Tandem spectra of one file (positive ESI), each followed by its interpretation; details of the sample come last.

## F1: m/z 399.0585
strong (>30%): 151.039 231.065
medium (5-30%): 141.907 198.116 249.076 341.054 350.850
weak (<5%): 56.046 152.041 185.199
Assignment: No annotation. Observed at 518 s.

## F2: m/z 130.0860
strong (>30%): 84.081 [C5H10N+ loss of CH2O2] 130.086 [C6H12NO2+ (precursor)]
medium (5-30%): 73.065 [C4H9O+ loss of C2H3NO] 84.045 [C4H6NO+ loss of C2H6O] 88.005 88.076 [C4H10NO+ loss of C2H2O] 88.112 89.060 [C4H9O2+ loss of C2H3N] 113.964 115.965
Assignment: Ion C6H12NO2+, likely [M+H]+ of C6H11NO2; structure open. Likely class: Carboxylic acids and derivatives. Estimated probability 0.98. Observed at 521 s.
Ranked candidates for C6H11NO2 [M+H]+: Pipecolic acid, O=C(O)C1CCCCN1, p=19%; cycloleucine, NC1(C(=O)O)CCCC1, p=7%; N-Methyl-L-proline, CN1CCCC1C(=O)O, p=4%; 2-iminohexanoic acid, CCCCC(=N)C(=O)O, p=4%; something else, p=66%

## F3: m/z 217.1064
strong (>30%): 69.070 [C5H9+ loss of C5H8O5] 97.101 [C7H13+ loss of C3H4O5] 107.086 [C8H11+ loss of C2H6O5] 111.044 [C6H7O2+ loss of C4H10O3] 125.096 [C8H13O+ loss of C2H4O4] 155.070 [C8H11O3+ loss of C2H6O2] 173.081 [C8H13O4+ loss of C2H4O] 217.106 [C10H17O5+ (precursor)]
medium (5-30%): 83.050 [C5H7O+ loss of C5H10O4] 111.117 [C8H15+ loss of C2H2O5]
Assignment: The ion is C10H17O5+. Estimated probability 0.93. Observed at 528 s.

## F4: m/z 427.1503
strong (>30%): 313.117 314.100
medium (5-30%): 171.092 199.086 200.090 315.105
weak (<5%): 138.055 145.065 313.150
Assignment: No annotation. Observed at 518 s.

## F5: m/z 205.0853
strong (>30%): 149.023 [C8H5O3+ loss of C4H8]
medium (5-30%): 57.070 [C4H9+ loss of C8H4O3] 87.044 [C4H7O2+ loss of C8H6O] 109.101 178.049 205.086 [C12H13O3+ (precursor)]
weak (<5%): 150.027 155.107 187.148
Assignment: The ion is C12H13O3+. Estimated probability 1.00. Observed at 524 s.

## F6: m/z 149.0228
strong (>30%): 149.023 [C8H5O3+ (precursor)]
medium (5-30%): 73.065 121.028 [C7H5O2+ loss of CO]
weak (<5%): 59.050 65.039 [C5H5+ loss of C3O3] 76.955 87.044 122.031 123.853
Assignment: The ion is C8H5O3+. Possibly formed in the source. Estimated probability 1.00. Observed at 522 s.

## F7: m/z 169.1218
strong (>30%): 81.070 [C6H9+ loss of C4H8O2] 93.070 [C7H9+ loss of C3H8O2] 107.086 [C8H11+ loss of C2H6O2] 109.065 [C7H9O+ loss of C3H8O] 109.101 [C8H13+ loss of C2H4O2] 123.117 [C9H15+ loss of CH2O2] 128.950 133.101 [C10H13+ loss of 2 H2O] 151.112 [C10H15O+ loss of H2O]
medium (5-30%): 95.086 [C7H11+ loss of C3H6O2]
Assignment: Ion C10H17O2+, likely [M+H]+ of C10H16O2; structure open. Estimated probability 0.96. Observed at 528 s.

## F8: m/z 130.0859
strong (>30%): 84.081 [C5H10N+ loss of CH2O2] 130.086 [C6H12NO2+ (precursor)]
medium (5-30%): 73.065 [C4H9O+ loss of C2H3NO] 84.045 [C4H6NO+ loss of C2H6O] 88.005 88.076 [C4H10NO+ loss of C2H2O] 89.060 [C4H9O2+ loss of C2H3N] 97.010 113.963 115.964
Assignment: Ion C6H12NO2+, likely [M+H]+ of C6H11NO2; structure open. Likely class: Carboxylic acids and derivatives. Estimated probability 0.98. Observed at 534 s.
Ranked candidates for C6H11NO2 [M+H]+: Pipecolic acid, O=C(O)C1CCCCN1, p=19%; cycloleucine, NC1(C(=O)O)CCCC1, p=7%; N-Methyl-L-proline, CN1CCCC1C(=O)O, p=4%; 2-iminohexanoic acid, CCCCC(=N)C(=O)O, p=4%; something else, p=66%

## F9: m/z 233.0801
strong (>30%): 215.070 [C13H11O3+ loss of H2O]
medium (5-30%): 171.137 173.081 187.075 [C12H11O2+ loss of CH2O2] 217.107 233.079 [C13H13O4+ (precursor)]
weak (<5%): 57.070 190.063 191.070 216.074
Assignment: The ion is C13H13O4+. Estimated probability 1.00. Observed at 528 s.

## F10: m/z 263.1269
strong (>30%): 189.091 [C12H13O2+ loss of C3H6O2] 217.086 [C13H13O3+ loss of C2H6O] 225.042
medium (5-30%): 81.070 [C6H9+ loss of C9H10O4] 83.013 [C4H3O2+ loss of C11H16O2] 161.096 [C11H13O+ loss of C4H6O3] 201.128 [C14H17O+ loss of CH2O3] 217.122 [C14H17O2+ loss of CH2O2] 245.081 263.126 [C15H19O4+ (precursor)]
Assignment: The ion is C15H19O4+. Estimated probability 1.00. Observed at 527 s.

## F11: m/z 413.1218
strong (>30%): 181.049 [C9H9O4+] 215.070 [C13H11O3+ loss of C9H10O5]
medium (5-30%): 182.052 233.080 [C13H13O4+ loss of C9H8O4]
weak (<5%): 216.073
Assignment: Ion C22H21O8+, likely [M+H]+ of C22H20O8; structure open. Estimated probability 0.99. Observed at 527 s.
Ranked candidates for C22H20O8 [M+H]+: 4'-hydroxy-3'-methoxy-(S)-mitorubrin, CC=CC1=CC2=CC(=O)C(C)(OC(=O)c3c(C)cc(O)c(O)c3OC)C(=O)C2=CO1, p=30%; 6'-hydroxy-3'-methoxy-mitorubrin, CC=CC1=CC2=CC(=O)C(C)(OC(=O)c3c(OC)cc(O)c(O)c3C)C(=O)C2=CO1, p=5%; something else, p=65%

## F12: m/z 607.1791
strong (>30%): 465.118 [C25H21O9+ loss of C7H10O3] 507.128 [C27H23O10+ loss of C5H8O2] 531.127 [C29H23O10+ loss of C3H8O2] 549.137 [C29H25O11+ loss of C3H6O]
medium (5-30%): 220.073 [C12H12O4+•] 421.131 463.135 481.150 [C26H25O9+ loss of C6H6O3] 491.098 [C26H19O10+ loss of C6H12O2] 508.130
Assignment: Ion C32H31O12+, likely [M+H]+ of C32H30O12; structure open. Likely class: Naphthopyrans. Estimated probability 0.98. Observed at 525 s.
Ranked candidates for C32H30O12 [M+H]+: bifonsecin B, COc1cc(OC)c2c(O)c3c(c(-c4c5c(c(O)c6c(OC)cc(OC)cc46)C(=O)CC(C)(O)O5)c2c1)OC(C)(O)CC3=O, p=7%; aurasperone B, COc1cc(OC)c2c(O)c3c(c(-c4c(OC)cc5cc6c(c(O)c5c4OC)C(=O)CC(C)(O)O6)c2c1)OC(C)(O)CC3=O, p=6%; something else, p=87%

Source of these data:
Listed for the study as a whole: Bacteria, Fungi
Mass spectrometer: Q Exactive Plus
Preparation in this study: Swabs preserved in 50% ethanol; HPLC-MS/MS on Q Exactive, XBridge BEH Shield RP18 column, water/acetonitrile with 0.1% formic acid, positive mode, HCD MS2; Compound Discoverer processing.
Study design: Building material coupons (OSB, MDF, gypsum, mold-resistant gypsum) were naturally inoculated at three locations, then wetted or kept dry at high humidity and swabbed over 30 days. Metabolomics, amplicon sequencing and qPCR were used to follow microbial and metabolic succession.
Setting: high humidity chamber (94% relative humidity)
Material: building material coupon swab
Study: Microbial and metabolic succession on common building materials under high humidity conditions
